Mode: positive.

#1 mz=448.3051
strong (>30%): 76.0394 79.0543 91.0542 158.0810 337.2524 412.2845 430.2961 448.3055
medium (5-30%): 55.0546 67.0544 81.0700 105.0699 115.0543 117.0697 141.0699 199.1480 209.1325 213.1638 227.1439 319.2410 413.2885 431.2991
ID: Ion formula C26H42NO5+; adduct and structure open. Likely class: Steroids and steroid derivatives. (p = 1.00). Retention 533 s.
Annotated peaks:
448.3055: precursor
430.2961: C26H40NO4+
412.2845: C26H38NO3+
337.2524: C24H33O+
319.2410: C24H31+
227.1439: C16H19O+
213.1638: C16H21+
209.1325: C16H17+
199.1480: C15H19+
158.0810: C7H12NO3+
141.0699: C11H9+
117.0697: C9H9+
115.0543: C9H7+
105.0699: C8H9+
91.0542: C7H7+
81.0700: C6H9+
79.0543: C6H7+
76.0394: C2H6NO2+
67.0544: C5H7+
55.0546: C4H7+

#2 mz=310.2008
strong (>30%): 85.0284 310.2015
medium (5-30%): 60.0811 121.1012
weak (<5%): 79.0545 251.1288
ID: Fragments are those of a acylcarnitine. Mass fits CAR 10:3, C17H27NO4, as [M+H]+. Retention 498 s.
Annotated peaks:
310.2015: precursor
251.1288: C14H19O4+
121.1012: C9H13+
85.0284: C4H5O2+
79.0545: C6H7+
60.0811: C3H10N+

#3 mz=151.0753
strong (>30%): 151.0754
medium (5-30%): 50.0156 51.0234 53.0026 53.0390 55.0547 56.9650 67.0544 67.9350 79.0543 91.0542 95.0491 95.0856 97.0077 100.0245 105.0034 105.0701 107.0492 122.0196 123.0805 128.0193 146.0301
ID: Ion formula C9H11O2+; adduct and structure open. (p = 0.99). Retention 528 s.
Annotated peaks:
151.0754: precursor
123.0805: C8H11O+
107.0492: C7H7O+
105.0701: C8H9+
95.0856: C7H11+
95.0491: C6H7O+
91.0542: C7H7+
79.0543: C6H7+
67.0544: C5H7+
55.0547: C4H7+
53.0390: C4H5+
53.0026: C3HO+
51.0234: C4H3+
50.0156: C4H2+•

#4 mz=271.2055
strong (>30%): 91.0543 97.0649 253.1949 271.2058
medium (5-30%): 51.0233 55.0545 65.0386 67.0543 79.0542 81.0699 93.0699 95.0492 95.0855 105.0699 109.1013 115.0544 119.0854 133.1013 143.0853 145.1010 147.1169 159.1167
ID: Ion formula C19H27O+; adduct and structure open. Likely class: Steroids and steroid derivatives. (p = 1.00). Retention 499 s.
Annotated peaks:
271.2058: precursor
253.1949: C19H25+
159.1167: C12H15+
147.1169: C11H15+
145.1010: C11H13+
143.0853: C11H11+
133.1013: C10H13+
119.0854: C9H11+
115.0544: C9H7+
109.1013: C8H13+
105.0699: C8H9+
97.0649: C6H9O+
95.0855: C7H11+
95.0492: C6H7O+
93.0699: C7H9+
91.0543: C7H7+
81.0699: C6H9+
79.0542: C6H7+
67.0543: C5H7+
65.0386: C5H5+
55.0545: C4H7+
51.0233: C4H3+

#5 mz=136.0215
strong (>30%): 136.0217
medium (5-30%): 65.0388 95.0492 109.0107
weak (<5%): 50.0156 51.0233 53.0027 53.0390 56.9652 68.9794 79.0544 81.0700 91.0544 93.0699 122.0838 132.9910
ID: Ion formula C7H6NS+; adduct and structure open. Likely class: Benzothiazoles. (p = 1.00). Retention 513 s.
Annotated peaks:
136.0217: precursor
109.0107: C6H5S+
68.9794: C3HS+
65.0388: C5H5+
51.0233: C4H3+

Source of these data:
Sample origin: Homo sapiens
MS platform: Q Exactive
Sample: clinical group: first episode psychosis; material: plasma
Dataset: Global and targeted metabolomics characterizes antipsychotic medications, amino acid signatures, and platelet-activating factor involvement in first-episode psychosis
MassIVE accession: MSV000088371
